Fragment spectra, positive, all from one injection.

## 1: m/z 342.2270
strong (>30%): 85.028 [C4H5O2+] 95.085 [C7H11+] 342.227 [C18H32NO5+ precursor]
medium (5-30%): 60.081 [C3H10N+] 71.049 [C4H7O+] 81.070 [C6H9+] 93.070 [C7H9+] 107.085 [C8H11+] 121.101 [C9H13+] 135.117 [C10H15+] 139.112 [C9H15O+] 145.101 [C11H13+] 163.112 [C11H15O+] 181.122 [C11H17O2+]
ID: Fragments are those of a acylcarnitine. Mass fits CAR 11:2;O, C18H31NO5, as [M+H]+. Only the carbons, unsaturation and extra oxygens of the chain are known. Eluted at 3.1 min.

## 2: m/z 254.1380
strong (>30%): 84.044 [C4H6NO+] 125.096 [C8H13O+] 130.050 [C5H8NO3+]
medium (5-30%): 55.055 [C4H7+] 83.060 83.086 [C6H11+] 97.101 [C7H13+] 102.055 [C4H8NO2+] 142.123 [C8H16NO+] 180.138 [C11H18NO+] 254.138 [C13H20NO4+ precursor]
weak (<5%): 69.034 [C4H5O+] 81.070 107.085
ID: Ion formula C13H20NO4+; adduct and structure open. (p = 0.99). Eluted at 3.2 min.

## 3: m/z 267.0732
strong (>30%): 98.021 [C2H5NNaO2+] 107.049 [C7H7O+] 170.060 [C11H8NO+] 192.042 [C11H7NNaO+] 207.065 [C12H10NNaO+•] 267.074 [C13H12N2NaO3+ precursor]
medium (5-30%): 129.102 133.065 [C9H9O+] 147.081 [C10H11O+] 149.096 203.106 207.101 209.117 231.101
ID: C13H12N2NaO3+; most likely C13H12N2O3 as [M+Na]+. No structure assigned. (p = 0.94). Eluted at 3.1 min.
Candidates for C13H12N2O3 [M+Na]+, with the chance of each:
- Indolyl-3-acryloylglycine, O=C(O)CNC(=O)C=Cc1c[nH]c2ccccc12, p=0.18
- 2-[3-(1H-indol-2-yl)prop-2-enoylamino]acetic acid, O=C(O)CNC(=O)C=Cc1cc2ccccc2[nH]1, p=0.18
- other, p=0.64

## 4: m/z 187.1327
strong (>30%): 81.070 [C6H9+] 123.117 [C9H15+]
medium (5-30%): 67.054 [C5H7+] 83.086 [C6H11+] 84.960 95.086 [C7H11+] 100.112 107.085 [C8H11+] 109.101 [C8H13+] 127.095 133.101 [C10H13+] 135.008 151.112 [C10H15O+] 159.080
ID: C10H19O3+; most likely C10H18O3 as [M+H]+. No structure assigned. (p = 0.95). Eluted at 3.1 min.

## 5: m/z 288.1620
strong (>30%): 133.101 [C10H13+] 135.080 [C9H11O+] 147.117 [C11H15+] 151.112 [C10H15O+] 175.112 [C12H15O+] 193.122 [C12H17O2+] 211.133 [C12H19O3+] 271.136 [C14H23O3S+]
medium (5-30%): 95.049 [C6H7O+] 107.086 [C8H11+] 117.070 [C9H9+] 131.085 [C10H11+] 133.065 [C9H9O+] 288.162 [C14H26NO3S+ precursor]
ID: Precursor ion composition C14H26NO3S+; no structure assigned. Eluted at 3.2 min.

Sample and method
Species: Homo sapiens
Acquired on: Q Exactive
Study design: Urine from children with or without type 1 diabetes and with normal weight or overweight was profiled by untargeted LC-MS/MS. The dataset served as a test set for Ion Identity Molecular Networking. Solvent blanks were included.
This injection: clinical group: no diabetes, overweight; method: C18 RP-UHPLC, positive mode, Q Exactive; material: urine
Data set: IIN - Seed Urine Data
